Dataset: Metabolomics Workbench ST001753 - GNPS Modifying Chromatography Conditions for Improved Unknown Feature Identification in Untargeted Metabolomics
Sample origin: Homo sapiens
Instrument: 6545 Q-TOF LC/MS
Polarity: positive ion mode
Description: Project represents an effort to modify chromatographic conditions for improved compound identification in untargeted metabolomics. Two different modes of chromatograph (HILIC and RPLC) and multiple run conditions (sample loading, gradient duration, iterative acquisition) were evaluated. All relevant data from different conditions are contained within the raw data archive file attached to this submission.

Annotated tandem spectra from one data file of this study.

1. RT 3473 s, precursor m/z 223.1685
above 20% of base peak	57.071 [C4H9+], 67.054 [C5H7+], 79.054 [C6H7+], 93.069 [C7H9+], 95.085 [C7H11+], 107.086 [C8H11+], 109.101 [C8H13+], 121.100 [C9H13+], 135.079
5-20%	163.148 [C12H19+ (C2H4O2 lost)]
Call: Ion formula C14H23O2+; adduct and structure open.

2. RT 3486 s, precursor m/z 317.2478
above 20% of base peak	97.065 [C6H9O+], 109.065 [C7H9O+], 121.101 [C9H13+], 133.099, 149.130, 243.148, 317.246 [precursor]
5-20%	55.055 [C4H7+], 69.069 [C5H9+], 107.087
Call: Likely formula C21H32O2 ([M+H]+, ion C21H33O2+). Likely class: Steroids and steroid derivatives.
Structure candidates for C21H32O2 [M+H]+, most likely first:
- Calusterone, CC1CC2=CC(=O)CCC2(C)C2CCC3(C)C(CCC3(C)O)C12: 0.30
- 20-hydroxypregn-4-en-3-one, CC(O)C1CCC2C3CCC4=CC(=O)CCC4(C)C3CCC12C: 0.11
- CCOC1CCC2C3CCC4=CC(=O)CCC4(C)C3CCC12C: 0.10
- Ethyltestosterone, CCC1(O)CCC2C3CCC4=CC(=O)CCC4(C)C3CCC21C: 0.08
- CC1CC2=CC(=O)CCC2(C)C2CCC3(C)C(O)CCC3C12C: 0.05
- not listed: 0.36

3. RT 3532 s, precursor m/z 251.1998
above 20% of base peak	57.070 [C4H9+], 180.112
5-20%	67.054 [C5H7+], 69.069 [C5H9+], 81.035, 81.070 [C6H9+], 83.084 [C6H11+], 124.082, 139.075 [C8H11O2+], 193.119
Call: Ion formula C16H27O2+; adduct and structure open.

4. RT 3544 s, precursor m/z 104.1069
above 20% of base peak	45.034 [C2H5O+ (C3H9N lost)], 45.058, 58.066 [C3H8N+ (C2H6O lost)], 60.081 [C3H10N+ (C2H4O lost)], 78.047, 104.108 [precursor]
5-20%	51.023, 59.072, 62.983, 77.039
Call: Level 3: C5H14NO | [M]+ | Choline or isomer | C[N+](C)(C)CCO. Class: Organic nitrogen compounds / Organonitrogen compounds.

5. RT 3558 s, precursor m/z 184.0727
above 20% of base peak	86.097 [C5H12N+ (H3PO4 lost)], 98.984 [H4O4P+ (C5H11N lost)], 124.999 [C2H6O4P+ (C3H9N lost)]
5-20%	45.034 [C2H5O+], 60.081 [C3H10N+], 71.073, 94.971, 166.062 [C5H13NO3P+ (H2O lost)]
below 5%	56.050 [C3H6N+], 155.859
Call: Ion formula C5H15NO4P+; adduct and structure open.

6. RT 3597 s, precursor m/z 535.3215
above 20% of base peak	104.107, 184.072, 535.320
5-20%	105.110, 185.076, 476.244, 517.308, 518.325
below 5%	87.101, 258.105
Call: No confident match or formula.

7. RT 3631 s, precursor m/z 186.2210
above 20% of base peak	41.040 [C3H5+], 57.071 [C4H9+], 74.097 [C4H12N+], 130.158 [C8H20N+ (C4H8 lost)], 186.221 [precursor]
5-20%	128.142 [C8H18N+ (C4H10 lost)]
below 5%	44.050 [C2H6N+], 51.940, 60.939, 130.072
Call: Ion formula C12H28N+; adduct and structure open.

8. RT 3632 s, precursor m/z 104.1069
above 20% of base peak	45.034 [C2H5O+ (C3H9N lost)], 45.058, 58.067, 60.081 [C3H10N+ protonated trimethylamine], 104.107 [precursor]
5-20%	44.050 [C2H6N+ (C3H8O lost)], 55.934, 59.073, 62.983, 77.038
Call: [M]+, C5H14NO, C[N+](C)(C)CCO, Choline [level 2]

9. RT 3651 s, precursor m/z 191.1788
above 20% of base peak	41.039 [C3H5+], 43.055 [C3H7+], 55.054 [C4H7+], 79.055, 91.054 [C7H7+], 93.070 [C7H9+ (C7H14 lost)], 105.069 [C8H9+ (C6H14 lost)], 107.086 [C8H11+ (C6H12 lost)], 119.086 [C9H11+ (C5H12 lost)], 135.115 [C10H15+ (C4H8 lost)]
Call: Ion formula C14H23+; adduct and structure open.

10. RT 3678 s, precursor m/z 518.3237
above 20% of base peak	104.107 [C5H14NO+], 184.072 [C5H15NO4P+], 518.323 [precursor]
5-20%	86.096 [C5H12N+], 201.161, 343.221 [C15H36O6P+], 402.144, 500.310 [C26H47NO6P+ (H2O lost)]
below 5%	185.075, 359.258 [C23H35O3+]
Call: [M+H]+ of LPC 18:3, C26H48NO7P (rule-based lipid annotation). The chain is known only by its carbons and double bonds.

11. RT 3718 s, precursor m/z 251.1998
above 20% of base peak	67.054 [C5H7+], 79.054 [C6H7+], 81.070 [C6H9+], 93.069 [C7H9+], 95.085 [C7H11+], 107.086 [C8H11+], 109.102 [C8H13+], 123.078, 135.116 [C10H15+], 163.110 [C11H15O+ (C5H12O lost)]
Call: Likely formula C16H26O2 ([M+H]+, ion C16H27O2+).
Structure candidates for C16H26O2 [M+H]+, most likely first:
- Sclareolide, CC1(C)CCCC2(C)C1CCC1(C)OC(=O)CC12: 0.45
- CC1(C)CCCC2(C)C1C(=O)CC1(C)OCCC12: 0.04
- not listed: 0.51

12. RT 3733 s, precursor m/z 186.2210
above 20% of base peak	41.039 [C3H5+], 57.070 [C4H9+], 74.097 [C4H12N+], 130.159 [C8H20N+ (C4H8 lost)], 186.221 [precursor]
5-20%	86.095 [C5H12N+], 128.143 [C8H18N+ (C4H10 lost)]
below 5%	55.018, 105.035, 129.070
Call: Ion formula C12H28N+; adduct and structure open.

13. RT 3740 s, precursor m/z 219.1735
above 20% of base peak	57.071 [C4H9+], 219.173 [precursor]
5-20%	41.039 [C3H5+], 119.086 [C9H11+], 163.111 [C11H15O+ (C4H8 lost)], 203.141 [C14H19O+ (CH4 lost)]
below 5%	105.070 [C8H9+], 135.080 [C9H11O+ (C6H12 lost)], 135.115, 161.132 [C12H17+ (C3H6O lost)]
Call: Ion formula C15H23O+; adduct and structure open.
Structure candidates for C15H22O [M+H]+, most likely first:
- C=C1C=C(C(C)(C)C)C(=O)C(C(C)(C)C)=C1: 0.17
- 3,5-Di-tert-butylbenzaldehyde, CC(C)(C)c1cc(C=O)cc(C(C)(C)C)c1: 0.05
- not listed: 0.78

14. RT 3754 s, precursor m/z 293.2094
above 20% of base peak	55.018 [C3H3O+], 55.055 [C4H7+], 81.070 [C6H9+], 83.085 [C6H11+], 95.048 [C6H7O+], 95.086 [C7H11+], 97.101 [C7H13+], 121.102 [C9H13+], 125.096 [C8H13O+], 133.102 [C10H13+]
Call: Ion formula C18H29O3+; adduct and structure open.

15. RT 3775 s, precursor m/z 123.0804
above 20% of base peak	43.018 [C2H3O+ (C6H8 lost)], 55.055 [C4H7+ (C4H4O lost)], 65.038 [C5H5+ (C3H6O lost)], 77.039 [C6H5+ (C2H6O lost)], 79.055 [C6H7+ (C2H4O lost)], 81.071 [C6H9+ (C2H2O lost)], 108.056, 123.080 [precursor]
5-20%	41.039 [C3H5+ (C5H6O lost)], 95.084
Call: Ion formula C8H11O+; adduct and structure open.

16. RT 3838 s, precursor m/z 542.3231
above 20% of base peak	44.050 [C2H6N+], 86.060 [C4H8NO+], 104.107 [C5H14NO+], 184.073 [C5H15NO4P+], 367.283 [C22H39O4+], 524.308, 542.323 [precursor]
5-20%	62.060 [C2H8NO+], 197.132 [C15H17+], 383.260 [C25H35O3+]
Call: Level 3: LPC 20:5 | C28H48NO7P | [M+H]+.

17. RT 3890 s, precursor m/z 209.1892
above 20% of base peak	41.039 [C3H5+], 55.055 [C4H7+], 67.055 [C5H7+], 69.070 [C5H9+], 81.069 [C6H9+], 93.070 [C7H9+], 95.086 [C7H11+], 109.101 [C8H13+]
5-20%	57.034 [C3H5O+], 111.081 [C7H11O+ (C7H14 lost)]
Call: Likely formula C14H24O ([M+H]+, ion C14H25O+).

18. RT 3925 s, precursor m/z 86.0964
above 20% of base peak	56.050 [C3H6N+ (C2H6 lost)], 71.073
5-20%	41.026, 42.034 [C2H4N+ (C3H8 lost)], 43.042, 70.065 [C4H8N+ (CH4 lost)]
below 5%	40.971, 41.039 [C3H5+ (C2H7N lost)], 56.936, 57.937
Call: Ion formula C5H12N+; adduct and structure open.

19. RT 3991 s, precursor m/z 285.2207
above 20% of base peak	93.070 [C7H9+], 121.101 [C9H13+]
5-20%	43.055 [C3H7+], 69.070 [C5H9+], 81.070 [C6H9+], 91.054 [C7H7+], 145.100 [C11H13+], 191.138, 243.109, 285.220 [precursor]
Call: Ion formula C20H29O+; adduct and structure open. Likely class: Prenol lipids.

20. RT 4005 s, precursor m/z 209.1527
above 20% of base peak	67.055 [C5H7+], 79.054 [C6H7+], 81.070 [C6H9+]
5-20%	41.039 [C3H5+], 69.069 [C5H9+], 91.054 [C7H7+], 93.068, 95.086 [C7H11+], 97.065 [C6H9O+], 122.972
Call: Ion formula C13H21O2+; adduct and structure open.

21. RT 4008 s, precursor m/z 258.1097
above 20% of base peak	104.107 [C5H14NO+], 125.000 [C2H6O4P+]
5-20%	60.081 [C3H10N+], 86.097 [C5H12N+], 166.061 [C5H13NO3P+ (C3H8O3 lost)], 184.072 [C5H15NO4P+ (C3H6O2 lost)]
below 5%	45.034 [C2H5O+]
Call: C8H20NO6P, seen as [M+H]+. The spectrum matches Glycero-3-phosphocholine, C[N+](C)(C)CCOP(=O)([O-])OCC(O)CO (MSI level 2).

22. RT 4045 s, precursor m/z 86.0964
above 20% of base peak	43.042, 56.050 [C3H6N+ (C2H6 lost)], 71.073
5-20%	41.038 [C3H5+ (C2H7N lost)], 42.033 [C2H4N+ (C3H8 lost)], 57.935
below 5%	40.027, 40.970, 44.013, 59.073
Call: Ion formula C5H12N+; adduct and structure open.

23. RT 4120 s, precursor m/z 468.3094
above 20% of base peak	104.107 [C5H14NO+], 184.072 [C5H15NO4P+], 468.307 [precursor]
5-20%	450.291
below 5%	84.081 [C5H10N+], 86.096 [C5H12N+], 170.124, 203.138, 211.200, 285.242 [C17H33O3+]
Call: [M+H]+ of LPC 14:0, C22H46NO7P (rule-based lipid annotation). Branching and the place of the chain on the backbone are not determined.

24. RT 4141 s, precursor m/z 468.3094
above 20% of base peak	104.107 [C5H14NO+], 184.072 [C5H15NO4P+]
5-20%	86.097 [C5H12N+], 124.999 [C2H6O4P+], 159.116 [C12H15+], 285.245, 450.298 [C22H45NO6P+ (H2O lost)], 450.334, 453.218, 468.303 [precursor]
Call: Lipid: LPC 14:0 (C22H46NO7P, [M+H]+).

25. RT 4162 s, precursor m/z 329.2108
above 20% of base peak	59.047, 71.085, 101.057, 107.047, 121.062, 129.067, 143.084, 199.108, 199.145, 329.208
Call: No annotation.

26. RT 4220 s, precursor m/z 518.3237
above 20% of base peak	104.107 [C5H14NO+], 184.073 [C5H15NO4P+], 518.322 [precursor]
5-20%	86.096 [C5H12N+], 500.312 [C26H47NO6P+ (H2O lost)]
Call: lysophosphatidylcholine; LPC 18:3; C26H48NO7P; [M+H]+.

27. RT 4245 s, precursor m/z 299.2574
above 20% of base peak	57.070 [C4H9+], 69.071 [C5H9+], 83.086 [C6H11+], 95.085 [C7H11+], 97.101 [C7H13+], 109.100 [C8H13+], 127.111 [C8H15O+]
5-20%	55.054 [C4H7+], 67.054 [C5H7+], 123.117 [C9H15+]
Call: Ion formula C18H35O3+; adduct and structure open. Likely class: Fatty Acyls.

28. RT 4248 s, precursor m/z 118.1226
above 20% of base peak	44.050 [C2H6N+ (C4H10O lost)], 45.034 [C2H5O+ (C4H11N lost)], 58.066 [C3H8N+ (C3H8O lost)], 59.074, 72.081 [C4H10N+ (C2H6O lost)], 100.113 [C6H14N+ (H2O lost)], 118.122 [precursor]
5-20%	46.067, 56.049 [C3H6N+ (C3H10O lost)], 74.097 [C4H12N+ (C2H4O lost)]
Call: [M+H]+ of C6H15NO. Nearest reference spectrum N,N-Diethylethanolamine, C(CO)N(CC)CC; the fit is partial, so an isomer is as likely. Compound class: Organic nitrogen compounds / Organonitrogen compounds.

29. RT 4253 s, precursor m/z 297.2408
above 20% of base peak	81.070 [C6H9+], 281.059, 297.237
5-20%	79.052
below 5%	81.101
Call: Ion formula C18H33O3+; adduct and structure open.

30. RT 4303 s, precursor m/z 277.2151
above 20% of base peak	57.071, 67.054 [C5H7+], 69.033 [C4H5O+], 81.069 [C6H9+], 91.055 [C7H7+], 93.071 [C7H9+], 95.086 [C7H11+], 105.068, 119.086 [C9H11+], 277.216 [precursor]
Call: Ion formula C18H29O2+; adduct and structure open. Possibly formed in the source.

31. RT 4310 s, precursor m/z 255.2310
above 20% of base peak	43.054 [C3H7+], 55.055 [C4H7+], 57.070 [C4H9+], 69.070 [C5H9+], 71.086 [C5H11+], 83.087 [C6H11+], 93.070 [C7H9+], 95.085 [C7H11+], 97.101 [C7H13+], 107.086 [C8H11+]
Call: Ion formula C16H31O2+; adduct and structure open.

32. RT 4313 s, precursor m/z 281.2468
above 20% of base peak	55.054 [C4H7+], 57.070 [C4H9+], 69.070 [C5H9+], 71.086 [C5H11+], 81.070 [C6H9+], 83.085 [C6H11+], 95.085 [C7H11+], 97.101 [C7H13+], 107.085 [C8H11+], 123.117 [C9H15+]
Call: Ion formula C18H33O2+; adduct and structure open. Likely class: Fatty Acyls.

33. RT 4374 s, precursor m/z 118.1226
above 20% of base peak	44.050 [C2H6N+ (C4H10O lost)], 45.034 [C2H5O+ (C4H11N lost)], 58.065 [C3H8N+ (C3H8O lost)], 59.072, 72.081 [C4H10N+ (C2H6O lost)]
5-20%	46.065 [C2H8N+ (C4H8O lost)], 55.935, 71.929, 72.927, 100.111 [C6H14N+ (H2O lost)]
Call: Level 3: C6H15NO | [M+H]+ | N,N-Diethylethanolamine or isomer | CCN(CC)CCO. Compound class: Organic nitrogen compounds / Organonitrogen compounds.

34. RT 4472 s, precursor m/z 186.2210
above 20% of base peak	41.039, 57.071 [C4H9+ (piece *CCCC)], 74.097 [C4H12N+], 130.158 [C8H20N+ (piece *N(CCCC)CCCC)], 186.221 [precursor]
5-20%	127.004
below 5%	59.072, 70.065, 86.098
Call: Level 2: Tributylamine | C12H27N | [M+H]+ | CCCCN(CCCC)CCCC

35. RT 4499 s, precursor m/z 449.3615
above 20% of base peak	69.070 [C5H9+], 83.085 [C6H11+], 109.101 [C8H13+], 121.100 [C9H13+], 184.071, 389.339 [C26H45O2+ (C2H4O2 lost)], 403.357 [C27H47O2+ (CH2O2 lost)], 413.340 [C28H45O2+ (2 H2O lost)], 431.351 [C28H47O3+ (H2O lost)], 449.361 [precursor]
Call: Precursor ion composition C28H49O4+; no structure assigned.

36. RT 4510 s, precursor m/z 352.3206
above 20% of base peak	57.071 [C4H9+], 67.055 [C5H7+], 81.070 [C6H9+], 83.086 [C6H11+], 95.086 [C7H11+], 109.101 [C8H13+], 123.116 [C9H15+], 170.994, 185.007, 335.293 [C22H39O2+ (NH3 lost)]
Call: Best ion formula, uncertain: C22H42NO2+.

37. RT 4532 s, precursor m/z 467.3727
above 20% of base peak	81.071, 95.085 [C7H11+], 109.102 [C8H13+], 163.147 [C12H19+], 389.338 [C26H45O2+ (C2H6O3 lost)], 403.355 [C27H47O2+ (CH2O2 + H2O lost)], 413.340 [C28H45O2+ (3 H2O lost)], 431.349 [C28H47O3+ (2 H2O lost)]
5-20%	189.163 [C14H21+], 395.331 [C28H43O+ (H8O4 lost)]
Call: Best ion formula, uncertain: C28H51O5+.

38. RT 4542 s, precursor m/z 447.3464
above 20% of base peak	71.086 [C5H11+], 99.081 [C6H11O+], 331.262 [C22H35O2+], 401.341 [C27H45O2+ (CH2O2 lost)], 411.325 [C28H43O2+ (2 H2O lost)], 429.334 [C28H45O3+ (H2O lost)], 447.345 [precursor]
5-20%	95.086 [C7H11+], 109.101 [C8H13+], 277.214 [C18H29O2+]
Call: Ion formula C28H47O4+; adduct and structure open.
